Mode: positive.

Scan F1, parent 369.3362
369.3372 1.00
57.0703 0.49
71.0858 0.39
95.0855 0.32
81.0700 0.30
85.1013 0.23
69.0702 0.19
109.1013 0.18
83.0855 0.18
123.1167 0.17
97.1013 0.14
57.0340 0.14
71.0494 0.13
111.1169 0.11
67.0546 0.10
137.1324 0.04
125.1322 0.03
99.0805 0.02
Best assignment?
The ion is C23H45O3+. (p = 1.00). Elutes at 539 s.
Peak formulas, by exact mass: 57.0340 C3H5O+ | 57.0703 C4H9+ | 67.0546 C5H7+ | 69.0702 C5H9+ | 71.0494 C4H7O+ | 71.0858 C5H11+ | 81.0700 C6H9+ | 83.0855 C6H11+ | 85.1013 C6H13+ | 95.0855 C7H11+ | 97.1013 C7H13+ | 99.0805 C6H11O+ | 109.1013 C8H13+ | 111.1169 C8H15+ | 123.1167 C9H15+ | 125.1322 C9H17+ | 137.1324 C10H17+ | 369.3372 C23H45O3+ (precursor)

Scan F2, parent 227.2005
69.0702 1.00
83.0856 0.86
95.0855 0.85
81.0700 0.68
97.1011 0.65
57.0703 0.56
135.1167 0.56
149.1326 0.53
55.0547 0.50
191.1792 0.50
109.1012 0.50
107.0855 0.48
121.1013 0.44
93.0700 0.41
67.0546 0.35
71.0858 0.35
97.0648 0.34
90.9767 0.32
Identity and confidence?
The ion is C14H27O2+. (p = 1.00). Elutes at 527 s.
Peak formulas, by exact mass: 55.0547 C4H7+ | 57.0703 C4H9+ | 67.0546 C5H7+ | 69.0702 C5H9+ | 71.0858 C5H11+ | 81.0700 C6H9+ | 83.0856 C6H11+ | 93.0700 C7H9+ | 95.0855 C7H11+ | 97.0648 C6H9O+ | 97.1011 C7H13+ | 107.0855 C8H11+ | 109.1012 C8H13+ | 121.1013 C9H13+ | 149.1326 C11H17+ loss of C3H10O2 | 191.1792 C14H23+ loss of 2 H2O

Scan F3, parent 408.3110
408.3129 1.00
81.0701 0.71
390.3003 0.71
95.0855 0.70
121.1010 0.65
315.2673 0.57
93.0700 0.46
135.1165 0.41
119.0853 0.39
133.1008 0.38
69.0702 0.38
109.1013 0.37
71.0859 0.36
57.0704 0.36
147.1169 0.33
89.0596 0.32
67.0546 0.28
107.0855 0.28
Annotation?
The ion is C24H42NO4+. (p = 1.00). Elutes at 508 s.
Peak formulas, by exact mass: 57.0704 C4H9+ | 67.0546 C5H7+ | 69.0702 C5H9+ | 71.0859 C5H11+ | 81.0701 C6H9+ | 93.0700 C7H9+ | 95.0855 C7H11+ | 107.0855 C8H11+ | 109.1013 C8H13+ | 119.0853 C9H11+ | 121.1010 C9H13+ | 133.1008 C10H13+ | 135.1165 C10H15+ | 147.1169 C11H15+ | 315.2673 C22H35O+ loss of C2H7NO3 | 390.3003 C24H40NO3+ loss of H2O | 408.3129 C24H42NO4+ (precursor)

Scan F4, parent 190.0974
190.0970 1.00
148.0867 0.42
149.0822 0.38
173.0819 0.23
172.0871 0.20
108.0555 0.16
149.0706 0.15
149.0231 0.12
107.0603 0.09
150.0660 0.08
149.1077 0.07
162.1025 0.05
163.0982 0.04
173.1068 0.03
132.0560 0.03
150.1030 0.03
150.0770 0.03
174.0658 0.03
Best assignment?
The ion is C10H12N3O+. (p = 1.00). Elutes at 547 s.
Peak formulas, by exact mass: 107.0603 C6H7N2+ loss of C4H5NO | 108.0555 C5H6N3+ loss of C5H6O | 132.0560 C7H6N3+ loss of C3H6O | 148.0867 C8H10N3+ loss of C2H2O | 149.0706 C8H9N2O+ loss of C2H3N | 150.0660 C7H8N3O+ loss of C3H4 | 162.1025 C9H12N3+ loss of CO | 172.0871 C10H10N3+ loss of H2O | 174.0658 C9H8N3O+ loss of CH4 | 190.0970 C10H12N3O+ (precursor)

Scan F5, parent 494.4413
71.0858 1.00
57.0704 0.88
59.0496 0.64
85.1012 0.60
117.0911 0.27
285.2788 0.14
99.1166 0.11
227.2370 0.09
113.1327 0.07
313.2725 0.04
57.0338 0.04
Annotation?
C27H60NO6+; most likely C27H56O6 as [M+NH4]+. No structure assigned. Likely class: Organooxygen compounds. (p = 0.99). Elutes at 556 s.
Candidates for C27H56O6 [M+NH4]+, with the chance of each: CCCCCCCCCCCCOCC(C)OCC(C)OCC(C)OCC(C)OCC(C)O (in silico) 0.19 | CCCCCCCCCCCCOC(C)COC(C)COC(C)COC(C)COC(C)CO 0.12 | none of these 0.69
Peak formulas, by exact mass: 57.0338 C3H5O+ | 57.0704 C4H9+ | 59.0496 C3H7O+ | 71.0858 C5H11+ | 85.1012 C6H13+ | 99.1166 C7H15+ | 113.1327 C8H17+ | 117.0911 C6H13O2+ | 227.2370 C15H31O+

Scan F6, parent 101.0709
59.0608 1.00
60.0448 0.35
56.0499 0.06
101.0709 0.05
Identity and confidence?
The ion is C4H9N2O+. Likely class: Carboxylic acids and derivatives. (p = 1.00). Elutes at 524 s.
Peak formulas, by exact mass: 56.0499 C3H6N+ loss of CH3NO | 59.0608 C2H7N2+ loss of C2H2O | 60.0448 C2H6NO+ loss of C2H3N | 101.0709 C4H9N2O+ (precursor)

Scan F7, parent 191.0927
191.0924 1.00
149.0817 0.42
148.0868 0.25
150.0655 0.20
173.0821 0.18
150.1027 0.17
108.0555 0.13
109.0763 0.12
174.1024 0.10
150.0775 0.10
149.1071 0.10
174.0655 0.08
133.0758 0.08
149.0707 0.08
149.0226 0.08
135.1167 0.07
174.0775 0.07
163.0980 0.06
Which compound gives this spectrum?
The ion is C9H11N4O+. (p = 0.99). Elutes at 546 s.
Peak formulas, by exact mass: 108.0555 C5H6N3+ loss of C4H5NO | 109.0763 C6H9N2+ loss of C3H2N2O | 133.0758 C8H9N2+ loss of CH2N2O | 148.0868 C8H10N3+ loss of HNCO | 149.0707 C8H9N2O+ loss of CH2N2 | 149.0817 C7H9N4+ loss of C2H2O | 150.0655 C7H8N3O+ loss of C2H3N | 163.0980 C8H11N4+ loss of CO | 173.0821 C9H9N4+ loss of H2O | 174.0655 C9H8N3O+ loss of NH3 | 191.0924 C9H11N4O+ (precursor)

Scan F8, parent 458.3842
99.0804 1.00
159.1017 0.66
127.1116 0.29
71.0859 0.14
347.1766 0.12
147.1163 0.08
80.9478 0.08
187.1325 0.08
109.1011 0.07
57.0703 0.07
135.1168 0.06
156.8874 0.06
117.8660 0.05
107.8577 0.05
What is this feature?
The ion is best explained as C26H52NO5+. Elutes at 538 s.
Peak formulas, by exact mass: 57.0703 C4H9+ | 71.0859 C5H11+ | 99.0804 C6H11O+ | 109.1011 C8H13+ | 127.1116 C8H15O+ | 135.1168 C10H15+ | 147.1163 C11H15+ | 159.1017 C8H15O3+ | 187.1325 C10H19O3+

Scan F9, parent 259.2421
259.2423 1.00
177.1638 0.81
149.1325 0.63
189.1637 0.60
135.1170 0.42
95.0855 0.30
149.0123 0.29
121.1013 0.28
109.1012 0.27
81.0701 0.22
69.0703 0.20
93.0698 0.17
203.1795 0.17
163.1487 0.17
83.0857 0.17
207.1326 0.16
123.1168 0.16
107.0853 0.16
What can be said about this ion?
The ion is C19H31+. (p = 1.00). Elutes at 512 s.
Peak formulas, by exact mass: 69.0703 C5H9+ | 81.0701 C6H9+ | 83.0857 C6H11+ | 93.0698 C7H9+ | 95.0855 C7H11+ | 107.0853 C8H11+ | 109.1012 C8H13+ | 121.1013 C9H13+ | 123.1168 C9H15+ | 135.1170 C10H15+ | 149.1325 C11H17+ | 163.1487 C12H19+ loss of C7H12 | 177.1638 C13H21+ loss of C6H10 | 189.1637 C14H21+ loss of C5H10 | 203.1795 C15H23+ loss of C4H8 | 259.2423 C19H31+ (precursor)

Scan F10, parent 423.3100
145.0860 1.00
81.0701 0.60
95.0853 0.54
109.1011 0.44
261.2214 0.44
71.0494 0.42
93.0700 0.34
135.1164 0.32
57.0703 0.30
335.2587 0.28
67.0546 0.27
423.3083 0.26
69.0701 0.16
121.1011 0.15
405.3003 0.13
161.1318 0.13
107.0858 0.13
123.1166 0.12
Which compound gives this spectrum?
The ion is C25H43O5+. (p = 1.00). Elutes at 523 s.
Peak formulas, by exact mass: 57.0703 C4H9+ | 67.0546 C5H7+ | 69.0701 C5H9+ | 71.0494 C4H7O+ | 81.0701 C6H9+ | 93.0700 C7H9+ | 95.0853 C7H11+ | 107.0858 C8H11+ | 109.1011 C8H13+ | 121.1011 C9H13+ | 123.1166 C9H15+ | 135.1164 C10H15+ | 145.0860 C7H13O3+ | 161.1318 C12H17+ | 261.2214 C18H29O+ | 335.2587 C21H35O3+ loss of C4H8O2 | 405.3003 C25H41O4+ loss of H2O | 423.3083 C25H43O5+ (precursor)

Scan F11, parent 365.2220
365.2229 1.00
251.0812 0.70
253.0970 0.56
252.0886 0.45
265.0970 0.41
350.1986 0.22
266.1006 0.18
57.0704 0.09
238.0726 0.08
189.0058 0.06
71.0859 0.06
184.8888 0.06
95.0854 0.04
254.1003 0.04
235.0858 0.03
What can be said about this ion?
C23H29N2O2+; most likely C23H28N2O2 as [M+H]+. No structure assigned. Likely class: Anthracenes. (p = 0.98). Elutes at 534 s.
Candidates for C23H28N2O2 [M+H]+, with the chance of each: 1-(methylamino)-4-(octylamino)anthracene-9,10-dione, CCCCCCCCNc1ccc(NC)c2c1C(=O)c1ccccc1C2=O 0.47 | 1-(2-ethylhexylamino)-4-(methylamino)anthracene-9,10-dione, CCCCC(CC)CNc1ccc(NC)c2c1C(=O)c1ccccc1C2=O 0.18 | none of these 0.35
Peak formulas, by exact mass: 57.0704 C4H9+ | 71.0859 C5H11+ | 95.0854 C7H11+ | 235.0858 C15H11N2O+ | 238.0726 C14H10N2O2+• | 251.0812 C15H11N2O2+ | 252.0886 C15H12N2O2+• | 253.0970 C15H13N2O2+ | 265.0970 C16H13N2O2+ | 350.1986 C22H26N2O2+• | 365.2229 C23H29N2O2+ (precursor)

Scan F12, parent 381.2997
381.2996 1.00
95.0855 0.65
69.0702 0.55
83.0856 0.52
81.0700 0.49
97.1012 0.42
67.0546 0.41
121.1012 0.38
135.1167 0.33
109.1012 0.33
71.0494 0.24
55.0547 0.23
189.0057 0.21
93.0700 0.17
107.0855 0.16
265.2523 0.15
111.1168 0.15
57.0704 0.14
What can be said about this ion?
The ion is C23H41O4+. Likely class: Glycerolipids. (p = 1.00). Elutes at 534 s.
Peak formulas, by exact mass: 55.0547 C4H7+ | 57.0704 C4H9+ | 67.0546 C5H7+ | 69.0702 C5H9+ | 71.0494 C4H7O+ | 81.0700 C6H9+ | 83.0856 C6H11+ | 93.0700 C7H9+ | 95.0855 C7H11+ | 97.1012 C7H13+ | 107.0855 C8H11+ | 109.1012 C8H13+ | 111.1168 C8H15+ | 121.1012 C9H13+ | 135.1167 C10H15+ | 265.2523 C18H33O+ | 381.2996 C23H41O4+ (precursor)

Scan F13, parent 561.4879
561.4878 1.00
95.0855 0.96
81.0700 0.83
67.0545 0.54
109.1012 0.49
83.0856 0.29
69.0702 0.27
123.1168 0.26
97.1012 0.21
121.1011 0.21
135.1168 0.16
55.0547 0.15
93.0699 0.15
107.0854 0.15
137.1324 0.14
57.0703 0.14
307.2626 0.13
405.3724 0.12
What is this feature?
The ion is C36H65O4+. (p = 1.00). Elutes at 509 s.
Peak formulas, by exact mass: 55.0547 C4H7+ | 57.0703 C4H9+ | 67.0545 C5H7+ | 69.0702 C5H9+ | 81.0700 C6H9+ | 83.0856 C6H11+ | 93.0699 C7H9+ | 95.0855 C7H11+ | 97.1012 C7H13+ | 107.0854 C8H11+ | 109.1012 C8H13+ | 121.1011 C9H13+ | 123.1168 C9H15+ | 135.1168 C10H15+ | 137.1324 C10H17+ | 307.2626 C20H35O2+ | 405.3724 C27H49O2+ | 561.4878 C36H65O4+ (precursor)

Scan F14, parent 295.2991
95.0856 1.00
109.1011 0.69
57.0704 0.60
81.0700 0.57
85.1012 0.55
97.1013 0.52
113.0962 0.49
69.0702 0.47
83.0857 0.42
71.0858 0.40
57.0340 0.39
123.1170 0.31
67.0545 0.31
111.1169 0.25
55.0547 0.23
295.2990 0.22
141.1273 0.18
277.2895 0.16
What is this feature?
The ion is C20H39O+. (p = 0.99). Elutes at 519 s.
Peak formulas, by exact mass: 55.0547 C4H7+ | 57.0340 C3H5O+ | 57.0704 C4H9+ | 67.0545 C5H7+ | 69.0702 C5H9+ | 71.0858 C5H11+ | 81.0700 C6H9+ | 83.0857 C6H11+ | 85.1012 C6H13+ | 95.0856 C7H11+ | 97.1013 C7H13+ | 109.1011 C8H13+ | 111.1169 C8H15+ | 113.0962 C7H13O+ | 123.1170 C9H15+ | 141.1273 C9H17O+ | 277.2895 C20H37+ loss of H2O | 295.2990 C20H39O+ (precursor)

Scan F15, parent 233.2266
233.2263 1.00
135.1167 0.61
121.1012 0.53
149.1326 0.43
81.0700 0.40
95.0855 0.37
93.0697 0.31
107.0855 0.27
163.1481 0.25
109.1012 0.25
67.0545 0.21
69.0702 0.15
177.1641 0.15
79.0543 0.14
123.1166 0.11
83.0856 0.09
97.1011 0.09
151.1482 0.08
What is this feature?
The ion is C17H29+. (p = 1.00). Elutes at 513 s.
Peak formulas, by exact mass: 67.0545 C5H7+ | 69.0702 C5H9+ | 79.0543 C6H7+ | 81.0700 C6H9+ | 83.0856 C6H11+ | 93.0697 C7H9+ | 95.0855 C7H11+ | 97.1011 C7H13+ | 107.0855 C8H11+ | 109.1012 C8H13+ | 121.1012 C9H13+ | 123.1166 C9H15+ | 135.1167 C10H15+ loss of C7H14 | 149.1326 C11H17+ loss of C6H12 | 151.1482 C11H19+ loss of C6H10 | 163.1481 C12H19+ loss of C5H10 | 177.1641 C13H21+ loss of C4H8 | 233.2263 C17H29+ (precursor)

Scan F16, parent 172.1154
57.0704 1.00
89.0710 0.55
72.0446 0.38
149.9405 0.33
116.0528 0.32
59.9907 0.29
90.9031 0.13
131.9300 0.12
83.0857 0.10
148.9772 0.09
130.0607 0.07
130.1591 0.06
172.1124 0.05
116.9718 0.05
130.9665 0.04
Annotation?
C9H18NS+; most likely C9H17NS as [M+H]+. No structure assigned. (p = 0.94). Elutes at 548 s.
Candidates for C9H17NS [M+H]+, with the chance of each: CC(C)CCCCCN=C=S (in silico) 0.15 | 1-isothiocyanato-2,4,4-trimethylpentane, CC(CN=C=S)CC(C)(C)C 0.09 | 2-isothiocyanato-2,4,4-trimethylpentane, CC(C)(C)CC(C)(C)N=C=S 0.07 | none of these 0.69
Peak formulas, by exact mass: 57.0704 C4H9+ | 59.9907 CH2NS+ | 83.0857 C6H11+ loss of C3H7NS | 116.0528 C5H10NS+ loss of C4H8

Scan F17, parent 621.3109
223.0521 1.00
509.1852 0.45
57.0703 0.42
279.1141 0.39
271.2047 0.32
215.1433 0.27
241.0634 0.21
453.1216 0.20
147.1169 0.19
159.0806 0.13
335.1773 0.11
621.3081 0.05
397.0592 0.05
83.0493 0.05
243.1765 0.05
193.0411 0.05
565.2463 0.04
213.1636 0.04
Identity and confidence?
C33H51O7P2+; most likely C33H50O7P2 as [M+H]+. No structure assigned. (p = 0.96). Elutes at 564 s.
Candidates for C33H50O7P2 [M+H]+, with the chance of each: CC(C)(C)c1ccc(OP2OCC3(CO2)COP(=O)(Oc2ccc(C(C)(C)C)cc2C(C)(C)C)OC3)c(C(C)(C)C)c1 0.30 | CC(C)(C)c1ccc(OP2(=O)OCC3(CO2)COP(=O)(c2ccc(C(C)(C)C)cc2C(C)(C)C)OC3)c(C(C)(C)C)c1 (in silico) 0.03 | none of these 0.67
Peak formulas, by exact mass: 57.0703 C4H9+ | 83.0493 C5H7O+ | 147.1169 C11H15+ | 159.0806 C11H11O+ | 213.1636 C16H21+ | 215.1433 C15H19O+ | 223.0521 C11H12O3P+ | 241.0634 C11H14O4P+ | 271.2047 C19H27O+ | 279.1141 C15H20O3P+ | 335.1773 C19H28O3P+ | 397.0592 C17H19O7P2+ | 453.1216 C21H27O7P2+ | 509.1852 C25H35O7P2+ | 565.2463 C29H43O7P2+ loss of C4H8 | 621.3081 C33H51O7P2+ (precursor)

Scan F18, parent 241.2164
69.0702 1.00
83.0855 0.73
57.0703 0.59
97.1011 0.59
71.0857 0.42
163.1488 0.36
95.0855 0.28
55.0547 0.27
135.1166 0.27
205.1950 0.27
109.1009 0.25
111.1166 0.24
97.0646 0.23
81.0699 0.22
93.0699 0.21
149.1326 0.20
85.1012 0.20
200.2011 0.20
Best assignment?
Level 3: related to the [M+H-H2O]+ ion of 16-hydroxypalmitic acid, O=C(O)CCCCCCCCCCCCCCCO, with -CH2 (-14.0157 Da). That gives C15H29O2+. Treat the relationship as a lead only. Elutes at 530 s.
Peak formulas, by exact mass: 55.0547 C4H7+ | 57.0703 C4H9+ | 69.0702 C5H9+ | 71.0857 C5H11+ | 81.0699 C6H9+ | 83.0855 C6H11+ | 85.1012 C6H13+ | 93.0699 C7H9+ | 95.0855 C7H11+ | 97.0646 C6H9O+ | 97.1011 C7H13+ | 109.1009 C8H13+ | 111.1166 C8H15+ | 163.1488 C12H19+ loss of C3H10O2 | 205.1950 C15H25+ loss of 2 H2O

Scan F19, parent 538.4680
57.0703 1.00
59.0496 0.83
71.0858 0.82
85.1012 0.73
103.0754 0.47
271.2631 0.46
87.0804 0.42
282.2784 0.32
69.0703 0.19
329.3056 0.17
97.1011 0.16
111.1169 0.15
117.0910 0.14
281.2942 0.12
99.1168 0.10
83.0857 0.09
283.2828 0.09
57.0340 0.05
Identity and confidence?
The ion is C29H64NO7+. Likely class: Organooxygen compounds. (p = 0.93). Elutes at 548 s.
Peak formulas, by exact mass: 57.0340 C3H5O+ | 57.0703 C4H9+ | 59.0496 C3H7O+ | 69.0703 C5H9+ | 71.0858 C5H11+ | 83.0857 C6H11+ | 85.1012 C6H13+ | 87.0804 C5H11O+ | 97.1011 C7H13+ | 99.1168 C7H15+ | 103.0754 C5H11O2+ | 111.1169 C8H15+ | 117.0910 C6H13O2+ | 271.2631 C17H35O2+ | 282.2784 C18H36NO+

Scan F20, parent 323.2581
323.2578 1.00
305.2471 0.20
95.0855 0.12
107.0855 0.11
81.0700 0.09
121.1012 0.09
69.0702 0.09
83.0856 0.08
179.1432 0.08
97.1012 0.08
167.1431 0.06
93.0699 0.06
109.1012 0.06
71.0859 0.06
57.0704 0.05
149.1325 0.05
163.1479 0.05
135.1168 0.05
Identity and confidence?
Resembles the [M+H-H2O]+ spectrum of FA 18:1 (m/z 265.2526); the precursor differs by +C2H2O2. That gives C20H35O3+. The scaffold is a hypothesis. Elutes at 509 s.
Peak formulas, by exact mass: 57.0704 C4H9+ | 69.0702 C5H9+ | 71.0859 C5H11+ | 81.0700 C6H9+ | 83.0856 C6H11+ | 93.0699 C7H9+ | 95.0855 C7H11+ | 97.1012 C7H13+ | 107.0855 C8H11+ | 109.1012 C8H13+ | 121.1012 C9H13+ | 135.1168 C10H15+ | 149.1325 C11H17+ | 163.1479 C12H19+ | 305.2471 C20H33O2+ loss of H2O | 323.2578 C20H35O3+ (precursor)

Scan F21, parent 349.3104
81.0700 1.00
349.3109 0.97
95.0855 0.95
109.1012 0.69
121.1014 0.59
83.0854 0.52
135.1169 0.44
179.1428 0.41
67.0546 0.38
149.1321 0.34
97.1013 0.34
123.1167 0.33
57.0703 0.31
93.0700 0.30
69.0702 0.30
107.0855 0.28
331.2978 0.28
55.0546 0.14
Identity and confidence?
The ion is C23H41O2+. (p = 1.00). Elutes at 525 s.
Peak formulas, by exact mass: 55.0546 C4H7+ | 57.0703 C4H9+ | 67.0546 C5H7+ | 69.0702 C5H9+ | 81.0700 C6H9+ | 83.0854 C6H11+ | 93.0700 C7H9+ | 95.0855 C7H11+ | 97.1013 C7H13+ | 107.0855 C8H11+ | 109.1012 C8H13+ | 121.1014 C9H13+ | 123.1167 C9H15+ | 135.1169 C10H15+ | 149.1321 C11H17+ | 179.1428 C12H19O+ | 349.3109 C23H41O2+ (precursor)

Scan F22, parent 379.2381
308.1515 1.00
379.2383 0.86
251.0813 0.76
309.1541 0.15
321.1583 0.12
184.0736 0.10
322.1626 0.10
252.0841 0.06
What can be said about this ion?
C24H31N2O2+; most likely C24H30N2O2 as [M+H]+. No structure assigned. Likely class: Anthracenes. (p = 0.99). Elutes at 552 s.
Candidates for C24H30N2O2 [M+H]+, with the chance of each: 1,4-bis(pentylamino)anthracene-9,10-dione, CCCCCNc1ccc(NCCCCC)c2c1C(=O)c1ccccc1C2=O 0.48 | 1,4-bis(3-methylbutylamino)anthracene-9,10-dione, CC(C)CCNc1ccc(NCCC(C)C)c2c1C(=O)c1ccccc1C2=O 0.05 | 1,4-bis(2-methylbutylamino)anthracene-9,10-dione, CCC(C)CNc1ccc(NCC(C)CC)c2c1C(=O)c1ccccc1C2=O 0.04 | 1,5-bis(pentylamino)anthracene-9,10-dione, CCCCCNc1cccc2c1C(=O)c1cccc(NCCCCC)c1C2=O 0.03 | none of these 0.40
Peak formulas, by exact mass: 251.0813 C15H11N2O2+ | 308.1515 C19H20N2O2+• | 379.2383 C24H31N2O2+ (precursor)

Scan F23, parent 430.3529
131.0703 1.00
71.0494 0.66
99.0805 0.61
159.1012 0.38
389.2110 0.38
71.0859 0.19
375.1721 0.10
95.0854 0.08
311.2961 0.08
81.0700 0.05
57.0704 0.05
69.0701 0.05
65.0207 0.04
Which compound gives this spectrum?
Precursor ion composition C24H48NO5+; no structure assigned. Elutes at 515 s.
Peak formulas, by exact mass: 57.0704 C4H9+ | 69.0701 C5H9+ | 71.0494 C4H7O+ | 71.0859 C5H11+ | 81.0700 C6H9+ | 95.0854 C7H11+ | 99.0805 C6H11O+ | 131.0703 C6H11O3+ | 159.1012 C8H15O3+

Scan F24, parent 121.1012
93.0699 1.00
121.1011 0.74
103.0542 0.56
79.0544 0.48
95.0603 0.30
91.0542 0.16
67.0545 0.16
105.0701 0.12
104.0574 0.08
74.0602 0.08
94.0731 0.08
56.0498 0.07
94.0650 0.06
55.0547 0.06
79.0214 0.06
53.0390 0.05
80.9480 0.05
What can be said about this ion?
The ion is C9H13+. (p = 0.96). Elutes at 529 s.
Peak formulas, by exact mass: 53.0390 C4H5+ loss of C5H8 | 55.0547 C4H7+ loss of C5H6 | 67.0545 C5H7+ loss of C4H6 | 79.0544 C6H7+ loss of C3H6 | 91.0542 C7H7+ loss of C2H6 | 93.0699 C7H9+ loss of C2H4 | 105.0701 C8H9+ loss of CH4 | 121.1011 C9H13+ (precursor)

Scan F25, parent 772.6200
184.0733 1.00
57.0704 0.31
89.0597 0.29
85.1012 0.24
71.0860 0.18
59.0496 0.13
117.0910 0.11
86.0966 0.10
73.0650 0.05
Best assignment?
Lipid: PC O-36:2 (C44H86NO7P, [M+H]+). Elutes at 547 s.
Peak formulas, by exact mass: 57.0704 C4H9+ | 59.0496 C3H7O+ | 71.0860 C5H11+ | 73.0650 C4H9O+ | 85.1012 C6H13+ | 86.0966 C5H12N+ | 117.0910 C6H13O2+ | 184.0733 C5H15NO4P+

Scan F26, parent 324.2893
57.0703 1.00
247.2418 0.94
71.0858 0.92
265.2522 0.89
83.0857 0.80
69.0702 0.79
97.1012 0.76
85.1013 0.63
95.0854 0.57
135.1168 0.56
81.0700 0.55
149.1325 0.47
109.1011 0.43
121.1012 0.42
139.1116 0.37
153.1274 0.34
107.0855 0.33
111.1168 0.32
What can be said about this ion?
The ion is C20H38NO2+. (p = 0.98). Elutes at 529 s.
Peak formulas, by exact mass: 57.0703 C4H9+ | 69.0702 C5H9+ | 71.0858 C5H11+ | 81.0700 C6H9+ | 83.0857 C6H11+ | 85.1013 C6H13+ | 95.0854 C7H11+ | 97.1012 C7H13+ | 107.0855 C8H11+ | 109.1011 C8H13+ | 111.1168 C8H15+ | 121.1012 C9H13+ | 135.1168 C10H15+ | 139.1116 C9H15O+ | 149.1325 C11H17+ | 153.1274 C10H17O+ | 247.2418 C18H31+ loss of C2H7NO2 | 265.2522 C18H33O+ loss of C2H5NO

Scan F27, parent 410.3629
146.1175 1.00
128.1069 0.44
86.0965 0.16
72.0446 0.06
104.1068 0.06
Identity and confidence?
C25H48NO3+; most likely C25H47NO3 as [M+H]+. No structure assigned. Likely class: Fatty Acyls. (p = 0.89). Elutes at 551 s.
Peak formulas, by exact mass: 72.0446 C3H6NO+ | 86.0965 C5H12N+ | 104.1068 C5H14NO+ | 128.1069 C7H14NO+ | 146.1175 C7H16NO2+

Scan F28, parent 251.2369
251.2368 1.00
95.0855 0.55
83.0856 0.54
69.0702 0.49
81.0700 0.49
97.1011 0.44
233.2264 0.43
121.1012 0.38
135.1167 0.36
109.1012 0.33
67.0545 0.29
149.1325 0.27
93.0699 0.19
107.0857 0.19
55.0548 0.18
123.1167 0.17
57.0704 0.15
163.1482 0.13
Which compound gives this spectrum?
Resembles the [M+H-H2O]+ spectrum of FA 18:1 (m/z 265.2526); the precursor differs by -CH2. That gives C17H31O+. Elutes at 511 s.
Peak formulas, by exact mass: 55.0548 C4H7+ | 57.0704 C4H9+ | 67.0545 C5H7+ | 69.0702 C5H9+ | 81.0700 C6H9+ | 83.0856 C6H11+ | 93.0699 C7H9+ | 95.0855 C7H11+ | 97.1011 C7H13+ | 107.0857 C8H11+ | 109.1012 C8H13+ | 121.1012 C9H13+ | 123.1167 C9H15+ | 135.1167 C10H15+ | 149.1325 C11H17+ | 163.1482 C12H19+ loss of C5H12O | 233.2264 C17H29+ loss of H2O | 251.2368 C17H31O+ (precursor)

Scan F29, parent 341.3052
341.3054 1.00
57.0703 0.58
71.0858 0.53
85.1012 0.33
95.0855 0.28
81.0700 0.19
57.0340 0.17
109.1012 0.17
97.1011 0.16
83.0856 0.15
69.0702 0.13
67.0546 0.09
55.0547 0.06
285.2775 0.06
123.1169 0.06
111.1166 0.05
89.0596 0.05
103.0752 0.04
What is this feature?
The ion is C21H41O3+. Likely class: Glycerolipids. (p = 1.00). Elutes at 527 s.
Peak formulas, by exact mass: 55.0547 C4H7+ | 57.0340 C3H5O+ | 57.0703 C4H9+ | 67.0546 C5H7+ | 69.0702 C5H9+ | 71.0858 C5H11+ | 81.0700 C6H9+ | 83.0856 C6H11+ | 85.1012 C6H13+ | 95.0855 C7H11+ | 97.1011 C7H13+ | 103.0752 C5H11O2+ | 109.1012 C8H13+ | 111.1166 C8H15+ | 123.1169 C9H15+ | 285.2775 C18H37O2+ loss of C3H4O | 341.3054 C21H41O3+ (precursor)

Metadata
Sample origin: Escherichia coli
Instrument: Q Exactive
Preparation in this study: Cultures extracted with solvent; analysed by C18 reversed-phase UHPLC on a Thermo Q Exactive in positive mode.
Method: C18 RP-UHPLC positive, Q Exactive
Dataset: cheese cultures - Jan 2018
Tags: cheese, bacteria, fungi, untargeted
Accession: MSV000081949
